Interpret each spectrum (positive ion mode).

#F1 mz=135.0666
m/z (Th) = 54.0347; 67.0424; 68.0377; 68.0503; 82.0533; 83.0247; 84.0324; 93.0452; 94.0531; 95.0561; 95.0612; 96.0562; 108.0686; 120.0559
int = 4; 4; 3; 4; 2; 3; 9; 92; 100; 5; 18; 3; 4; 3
assignment = C3H4N+ (loss of C3H3N3); -; -; -; -; -; -; C5H5N2+ (loss of CH2N2); -; -; C5H7N2+ (loss of CN2); -; -; -
Interpretation: C6H7N4+; most likely C6H6N4 as [M+H]+. No structure assigned. Estimated probability 0.86. tR 741 s.

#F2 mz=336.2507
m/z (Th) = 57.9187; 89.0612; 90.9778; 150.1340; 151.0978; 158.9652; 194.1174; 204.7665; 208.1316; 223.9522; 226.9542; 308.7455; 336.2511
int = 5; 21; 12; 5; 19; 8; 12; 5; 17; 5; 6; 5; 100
assignment = -; -; -; -; -; -; C9H17NNaO2+ (loss of C9H18O); -; C10H19NNaO2+ (loss of C8H16O); -; -; -; precursor
Interpretation: Ion formula C18H35NNaO3+; adduct and structure open. Another ion of the same compound would help confirm this. Estimated probability 0.93. tR 685 s.

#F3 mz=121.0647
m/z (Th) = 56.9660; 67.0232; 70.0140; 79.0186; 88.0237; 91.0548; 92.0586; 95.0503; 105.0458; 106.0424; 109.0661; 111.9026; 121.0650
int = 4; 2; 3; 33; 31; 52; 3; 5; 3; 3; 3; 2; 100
assignment = -; -; -; C5H3O+ (loss of C3H6); -; C7H7+ (loss of CH2O); -; C6H7O+ (loss of C2H2); -; -; -; -; precursor
Interpretation: Ion formula C8H9O+; adduct and structure open. Estimated probability 1.00. tR 321 s.

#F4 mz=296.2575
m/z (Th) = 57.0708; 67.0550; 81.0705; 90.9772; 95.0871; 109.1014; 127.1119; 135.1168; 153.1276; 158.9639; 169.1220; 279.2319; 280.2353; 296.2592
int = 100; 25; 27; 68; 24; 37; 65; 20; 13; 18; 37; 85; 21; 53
assignment = C4H9+; C5H7+; C6H9+; -; C7H11+; C8H13+ (loss of C10H21NO2); C8H15O+ (loss of C10H19NO); C10H15+ (loss of C8H19NO2); C10H17O+ (loss of C8H17NO); -; C10H17O2+ (loss of C8H17N); C18H31O2+ (loss of NH3); -; precursor
Interpretation: Ion formula C18H34NO2+; adduct and structure open. Estimated probability 0.99. tR 708 s.

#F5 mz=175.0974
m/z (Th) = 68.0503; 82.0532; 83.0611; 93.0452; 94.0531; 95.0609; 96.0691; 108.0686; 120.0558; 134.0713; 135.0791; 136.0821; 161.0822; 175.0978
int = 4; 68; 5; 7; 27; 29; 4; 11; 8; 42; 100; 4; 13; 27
assignment = -; -; C4H7N2+ (loss of C5H4N2); C5H5N2+ (loss of C4H6N2); -; C5H7N2+ (loss of C4H4N2); -; -; C6H6N3+ (loss of C3H5N); C7H8N3+ (loss of C2H3N); -; -; C8H9N4+ (loss of CH2); precursor
Interpretation: Ion formula probably C9H11N4+. Estimated probability 0.81. tR 724 s.

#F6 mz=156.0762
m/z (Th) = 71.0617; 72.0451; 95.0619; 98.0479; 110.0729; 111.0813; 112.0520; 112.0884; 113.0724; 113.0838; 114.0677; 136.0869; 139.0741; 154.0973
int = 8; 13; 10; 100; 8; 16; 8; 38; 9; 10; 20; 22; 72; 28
assignment = C3H7N2+ (loss of C3H3NO2); C3H6NO+ (loss of C3H4N2O); C5H7N2+ (loss of CH3NO2); -; C5H8N3+ (loss of CH2O2); -; C4H6N3O+ (loss of C2H4O); C5H10N3+ (loss of CO2); C5H9N2O+ (loss of HNCO); -; -; -; -; -
Interpretation: C6H10N3O2+; most likely C6H9N3O2 as [M+H]+. No structure assigned. Estimated probability 0.89. tR 725 s.

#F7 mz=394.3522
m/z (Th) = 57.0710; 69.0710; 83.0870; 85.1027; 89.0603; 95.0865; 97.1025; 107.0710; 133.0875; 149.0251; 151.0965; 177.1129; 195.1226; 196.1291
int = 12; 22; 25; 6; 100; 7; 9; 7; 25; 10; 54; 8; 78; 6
assignment = C4H9+; C5H9+; C6H11+; C6H13+; -; C7H11+; C7H13+; C4H11O3+; -; -; C6H15O4+; -; C8H19O5+ (loss of C13H29N); -
Interpretation: C21H48NO5+; most likely C21H44O5 as [M+NH4]+. No structure assigned. Class: Organooxygen compounds. Estimated probability 0.94. tR 701 s.
Possible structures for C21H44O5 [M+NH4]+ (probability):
- 2-[2-[2-(2-tridecoxyethoxy)ethoxy]ethoxy]ethanol, CCCCCCCCCCCCCOCCOCCOCCOCCO (0.13)
- 2-[2-[2-(2-tridecan-7-yloxyethoxy)ethoxy]ethoxy]ethanol, CCCCCCC(CCCCCC)OCCOCCOCCOCCO (0.06)
- CCCCCCCCCCCC(C)OCCOCCOCCOCCO (in silico) (0.04)
- something else (0.77)

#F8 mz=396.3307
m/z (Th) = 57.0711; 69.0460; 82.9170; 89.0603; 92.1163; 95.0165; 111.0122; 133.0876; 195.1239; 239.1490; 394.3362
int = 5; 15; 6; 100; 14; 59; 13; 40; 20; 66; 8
assignment = C4H9+; -; -; C4H9O2+; -; -; -; C6H13O3+; C8H19O5+; C10H23O6+ (loss of C10H23N); -
Interpretation: C20H46NO6+; most likely C20H42O6 as [M+NH4]+. No structure assigned. Estimated probability 0.97. tR 720 s.
Possible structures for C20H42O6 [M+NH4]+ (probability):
- CCCCCCCCC(C)OCCOCCOCCOCCOCCO (0.13)
- 2-[2-[2-[2-(2-decoxyethoxy)ethoxy]ethoxy]ethoxy]ethanol, CCCCCCCCCCOCCOCCOCCOCCOCCO (0.07)
- CCCCCCCC(CC)OCCOCCOCCOCCOCCO (0.06)
- CCCCCCC(CCC)OCCOCCOCCOCCOCCO (0.04)
- something else (0.70)

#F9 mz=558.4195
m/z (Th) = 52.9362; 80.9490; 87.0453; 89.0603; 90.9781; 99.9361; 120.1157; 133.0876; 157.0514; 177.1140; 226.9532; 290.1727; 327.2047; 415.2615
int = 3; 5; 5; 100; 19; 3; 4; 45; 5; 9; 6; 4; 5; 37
assignment = -; -; C4H7O2+; C4H9O2+; -; -; -; C6H13O3+; C7H9O4+; C8H17O4+; -; -; C14H31O8+; -
Interpretation: C27H60NO10+; most likely C27H56O10 as [M+NH4]+. No structure assigned. Class: Organooxygen compounds. Estimated probability 0.96. tR 707 s.
Possible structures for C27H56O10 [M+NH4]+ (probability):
- CCCCCCCCCOCCOCCOCCOCCOCCOCCOCCOCCOCCO (0.15)
- CCCCCCCC(C)OCCOCCOCCOCCOCCOCCOCCOCCOCCO (in silico) (0.06)
- something else (0.79)

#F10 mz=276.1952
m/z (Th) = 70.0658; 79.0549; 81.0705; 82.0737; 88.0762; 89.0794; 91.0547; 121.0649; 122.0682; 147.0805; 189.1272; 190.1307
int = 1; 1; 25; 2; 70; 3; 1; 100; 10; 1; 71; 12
assignment = -; -; C6H9+ (loss of C11H17NO2); -; C4H10NO+ (loss of C13H16O); -; -; C8H9O+ (loss of C9H17NO); -; -; C13H17O+ (loss of C4H9NO); -
Interpretation: C17H26NO2+; most likely C17H25NO2 as [M+H]+. No structure assigned. Estimated probability 0.97. tR 310 s.
Possible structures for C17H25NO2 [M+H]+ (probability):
- 3-MeO-PCMo, COc1cccc(C2(N3CCOCC3)CCCCC2)c1 (0.44)
- 4-[1-(4-methoxyphenyl)cyclohexyl]morpholine, COc1ccc(C2(N3CCOCC3)CCCCC2)cc1 (0.03)
- something else (0.53)

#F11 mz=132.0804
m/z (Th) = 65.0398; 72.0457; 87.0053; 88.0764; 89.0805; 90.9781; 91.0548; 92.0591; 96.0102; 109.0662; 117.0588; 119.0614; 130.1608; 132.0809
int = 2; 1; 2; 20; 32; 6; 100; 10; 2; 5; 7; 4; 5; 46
assignment = -; -; -; -; -; -; C7H7+ (loss of C2H3N); -; -; -; -; -; -; precursor
Interpretation: Ion formula C9H10N+; adduct and structure open. Class: Benzene and substituted derivatives. Estimated probability 0.95. tR 311 s.

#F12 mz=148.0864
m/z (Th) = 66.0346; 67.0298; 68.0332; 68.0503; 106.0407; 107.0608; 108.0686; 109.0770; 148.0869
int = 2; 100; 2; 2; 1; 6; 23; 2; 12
assignment = -; C3H3N2+ (loss of C5H7N); -; -; -; C6H7N2+ (loss of C2H3N); -; -; precursor
Interpretation: Ion formula C8H10N3+; adduct and structure open. Estimated probability 1.00. tR 723 s.
Possible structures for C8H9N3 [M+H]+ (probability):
- 5,7-dimethylimidazo[1,2-a]pyrimidine, Cc1cc(C)n2ccnc2n1 (0.19)
- something else (0.81)

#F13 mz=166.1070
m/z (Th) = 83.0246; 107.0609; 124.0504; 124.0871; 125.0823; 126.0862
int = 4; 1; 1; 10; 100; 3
assignment = -; -; -; C6H10N3+ (loss of CH2N2); C5H9N4+ (loss of C2H3N); -
Interpretation: Ion formula C7H12N5+; adduct and structure open. Estimated probability 1.00. tR 731 s.

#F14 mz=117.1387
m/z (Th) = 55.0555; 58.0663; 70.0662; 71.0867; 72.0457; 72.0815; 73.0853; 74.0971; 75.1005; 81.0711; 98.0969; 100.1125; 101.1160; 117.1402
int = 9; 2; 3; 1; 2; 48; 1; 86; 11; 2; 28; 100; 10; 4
assignment = C4H7+ (loss of C2H10N2); -; -; -; -; C4H10N+ (loss of C2H7N); -; C4H12N+ (loss of C2H5N); -; -; -; C6H14N+ (loss of NH3); -; precursor
Interpretation: C6H17N2+; most likely C6H16N2 as [M+H]+. No structure assigned. Class: Organonitrogen compounds. Estimated probability 0.95. tR 701 s.
Possible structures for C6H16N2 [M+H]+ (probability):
- N',N'-diethylethane-1,2-diamine, CCN(CC)CCN (0.13)
- something else (0.87)

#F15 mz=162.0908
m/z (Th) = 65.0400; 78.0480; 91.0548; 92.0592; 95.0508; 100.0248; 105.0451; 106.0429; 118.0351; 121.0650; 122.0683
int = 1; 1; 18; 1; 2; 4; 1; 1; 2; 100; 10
assignment = -; -; C7H7+ (loss of C3H5NO); -; -; -; -; -; -; C8H9O+ (loss of C2H3N); -
Interpretation: Ion formula C10H12NO+; adduct and structure open. Estimated probability 1.00. tR 311 s.

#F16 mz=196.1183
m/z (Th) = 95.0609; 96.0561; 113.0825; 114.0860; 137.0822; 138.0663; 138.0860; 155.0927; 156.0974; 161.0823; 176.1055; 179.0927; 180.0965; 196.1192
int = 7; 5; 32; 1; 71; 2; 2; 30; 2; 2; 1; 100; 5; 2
assignment = C5H7N2+ (loss of C3H7N3O); C4H6N3+ (loss of C4H8N2O); C4H9N4+ (loss of C4H5NO); -; C6H9N4+ (loss of C2H5NO); -; -; C6H11N4O+ (loss of C2H3N); -; -; -; C8H11N4O+ (loss of NH3); -; precursor
Interpretation: Ion formula C8H14N5O+; adduct and structure open. Estimated probability 0.98. tR 730 s.

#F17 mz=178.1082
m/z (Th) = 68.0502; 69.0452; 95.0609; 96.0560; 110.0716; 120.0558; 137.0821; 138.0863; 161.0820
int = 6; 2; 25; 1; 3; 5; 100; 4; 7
assignment = C4H6N+ (loss of C4H6N4); -; C5H7N2+ (loss of C3H5N3); -; -; C6H6N3+ (loss of C2H6N2); C6H9N4+ (loss of C2H3N); -; C8H9N4+ (loss of NH3)
Interpretation: Ion formula C8H12N5+; adduct and structure open. Estimated probability 1.00. tR 746 s.

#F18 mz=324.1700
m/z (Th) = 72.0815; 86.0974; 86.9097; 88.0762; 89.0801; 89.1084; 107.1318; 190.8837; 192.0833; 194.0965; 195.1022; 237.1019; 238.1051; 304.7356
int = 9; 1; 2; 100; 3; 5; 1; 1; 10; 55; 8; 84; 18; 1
assignment = C4H10N+; -; -; C4H10NO+; -; C4H13N2+; -; -; C14H10N+ (loss of C5H12N2O2); C14H12N+ (loss of C5H10N2O2); -; C15H13N2O+ (loss of C4H9NO); -; -
Interpretation: C19H22N3O2+; most likely C19H21N3O2 as [M+H]+. No structure assigned. Estimated probability 0.82. tR 455 s.

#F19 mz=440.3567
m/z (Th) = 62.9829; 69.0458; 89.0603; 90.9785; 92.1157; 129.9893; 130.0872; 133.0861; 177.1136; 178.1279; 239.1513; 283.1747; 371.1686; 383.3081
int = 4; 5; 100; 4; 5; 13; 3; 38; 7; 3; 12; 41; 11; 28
assignment = -; -; C4H9O2+; -; -; -; -; C6H13O3+; C8H17O4+; -; C10H23O6+; C12H27O7+ (loss of C10H23N); -; -
Interpretation: C22H50NO7+; most likely C22H46O7 as [M+NH4]+. No structure assigned. Class: Organooxygen compounds. Estimated probability 0.96. tR 720 s.
Possible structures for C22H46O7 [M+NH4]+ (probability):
- CCCCCCCCC(C)OCCOCCOCCOCCOCCOCCO (in silico) (0.10)
- CCCCCC(CCCC)OCCOCCOCCOCCOCCOCCO (0.08)
- CCCCCCC(CCC)OCCOCCOCCOCCOCCOCCO (0.06)
- CCCCCCCCCCOCCOCCOCCOCCOCCOCCO (0.04)
- CCCCCCCC(CC)OCCOCCOCCOCCOCCOCCO (in silico) (0.04)
- something else (0.68)

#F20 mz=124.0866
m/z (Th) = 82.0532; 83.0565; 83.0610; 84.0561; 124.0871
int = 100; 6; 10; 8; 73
assignment = -; -; C4H7N2+ (loss of C2H3N); -; precursor
Interpretation: Ion formula C6H10N3+; adduct and structure open. Estimated probability 0.99. tR 729 s.

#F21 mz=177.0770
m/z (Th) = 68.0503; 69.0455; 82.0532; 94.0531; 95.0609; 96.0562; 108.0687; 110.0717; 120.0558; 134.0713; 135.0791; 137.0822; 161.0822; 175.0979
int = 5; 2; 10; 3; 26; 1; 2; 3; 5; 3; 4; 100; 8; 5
assignment = C4H6N+ (loss of C4H3N3O); -; -; -; C5H7N2+ (loss of C3H2N2O); -; -; -; C6H6N3+ (loss of C2H3NO); -; -; -; -; -
Interpretation: Ion formula C8H9N4O+; adduct and structure open. Estimated probability 0.96. tR 741 s.

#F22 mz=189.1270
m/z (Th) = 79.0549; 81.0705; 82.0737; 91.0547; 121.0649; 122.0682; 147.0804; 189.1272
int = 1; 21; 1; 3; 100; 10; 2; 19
assignment = -; C6H9+ (loss of C7H8O); -; -; C8H9O+ (loss of C5H8); -; -; precursor
Interpretation: Ion formula C13H17O+; adduct and structure open. Class: Phenol ethers. Estimated probability 0.99. tR 310 s.

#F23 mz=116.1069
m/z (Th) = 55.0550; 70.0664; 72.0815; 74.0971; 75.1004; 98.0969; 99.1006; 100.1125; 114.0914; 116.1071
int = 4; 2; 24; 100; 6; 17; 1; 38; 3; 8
assignment = -; -; C4H10N+ (loss of C2H4O); C4H12N+ (loss of C2H2O); -; C6H12N+ (loss of H2O); -; -; -; precursor
Interpretation: Ion formula C6H14NO+; adduct and structure open. Estimated probability 1.00. tR 712 s.

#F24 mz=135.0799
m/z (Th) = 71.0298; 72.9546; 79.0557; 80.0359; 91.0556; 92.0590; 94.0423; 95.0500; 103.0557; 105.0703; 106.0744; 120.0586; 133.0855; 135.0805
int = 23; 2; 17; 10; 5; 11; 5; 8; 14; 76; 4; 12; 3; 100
assignment = -; -; C6H7+ (loss of C3H4O); -; C7H7+ (loss of C2H4O); -; -; C6H7O+ (loss of C3H4); C8H7+ (loss of CH4O); C8H9+ (loss of CH2O); -; -; -; precursor
Interpretation: Ion formula C9H11O+; adduct and structure open. Estimated probability 1.00. tR 312 s.

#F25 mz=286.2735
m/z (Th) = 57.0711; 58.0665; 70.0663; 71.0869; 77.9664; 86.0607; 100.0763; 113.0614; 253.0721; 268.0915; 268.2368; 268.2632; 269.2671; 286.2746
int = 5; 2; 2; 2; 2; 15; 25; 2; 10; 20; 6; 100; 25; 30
assignment = C4H9+; -; -; -; -; C4H8NO+; C5H10NO+ (loss of C12H26O); -; -; -; -; C17H34NO+ (loss of H2O); -; precursor
Interpretation: C17H36NO2+; most likely C17H35NO2 as [M+H]+. No structure assigned. Estimated probability 0.86. tR 684 s.

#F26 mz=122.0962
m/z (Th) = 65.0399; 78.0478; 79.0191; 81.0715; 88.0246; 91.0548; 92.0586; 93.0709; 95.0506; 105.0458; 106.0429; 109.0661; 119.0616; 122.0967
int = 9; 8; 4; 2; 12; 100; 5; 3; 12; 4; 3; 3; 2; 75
assignment = C5H5+ (loss of C3H7N); -; -; -; -; C7H7+ (loss of CH5N); -; -; -; -; -; -; -; precursor
Interpretation: Ion formula C8H12N+; adduct and structure open. Class: Benzene and substituted derivatives. Estimated probability 0.92. tR 316 s.

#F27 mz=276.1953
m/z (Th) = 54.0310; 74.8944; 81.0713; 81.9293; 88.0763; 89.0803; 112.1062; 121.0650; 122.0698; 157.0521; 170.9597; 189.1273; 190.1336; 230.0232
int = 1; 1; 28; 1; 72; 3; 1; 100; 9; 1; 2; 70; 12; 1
assignment = -; -; C6H9+ (loss of C11H17NO2); -; C4H10NO+ (loss of C13H16O); -; -; C8H9O+ (loss of C9H17NO); -; -; -; C13H17O+ (loss of C4H9NO); -; -
Interpretation: C17H26NO2+; most likely C17H25NO2 as [M+H]+. No structure assigned. Estimated probability 0.97. tR 363 s.
Possible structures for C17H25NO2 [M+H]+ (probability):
- 3-MeO-PCMo, COc1cccc(C2(N3CCOCC3)CCCCC2)c1 (0.44)
- 4-[1-(4-methoxyphenyl)cyclohexyl]morpholine, COc1ccc(C2(N3CCOCC3)CCCCC2)cc1 (0.03)
- something else (0.53)

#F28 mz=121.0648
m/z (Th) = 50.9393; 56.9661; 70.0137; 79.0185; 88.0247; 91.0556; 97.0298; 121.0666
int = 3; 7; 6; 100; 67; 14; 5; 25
assignment = -; -; -; C5H3O+ (loss of C3H6); -; C7H7+ (loss of CH2O); -; precursor
Interpretation: Ion formula C8H9O+; adduct and structure open. Estimated probability 0.98. tR 344 s.

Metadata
Species named by the depositors: Law enforcement seizures, Powder
Study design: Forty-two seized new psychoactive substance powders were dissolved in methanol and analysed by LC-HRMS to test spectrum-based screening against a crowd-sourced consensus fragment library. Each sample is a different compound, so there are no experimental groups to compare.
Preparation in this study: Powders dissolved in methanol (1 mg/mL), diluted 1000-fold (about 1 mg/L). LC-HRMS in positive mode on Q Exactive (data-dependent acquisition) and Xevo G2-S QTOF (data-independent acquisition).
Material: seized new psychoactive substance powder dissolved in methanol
Extract: methanol
Dataset: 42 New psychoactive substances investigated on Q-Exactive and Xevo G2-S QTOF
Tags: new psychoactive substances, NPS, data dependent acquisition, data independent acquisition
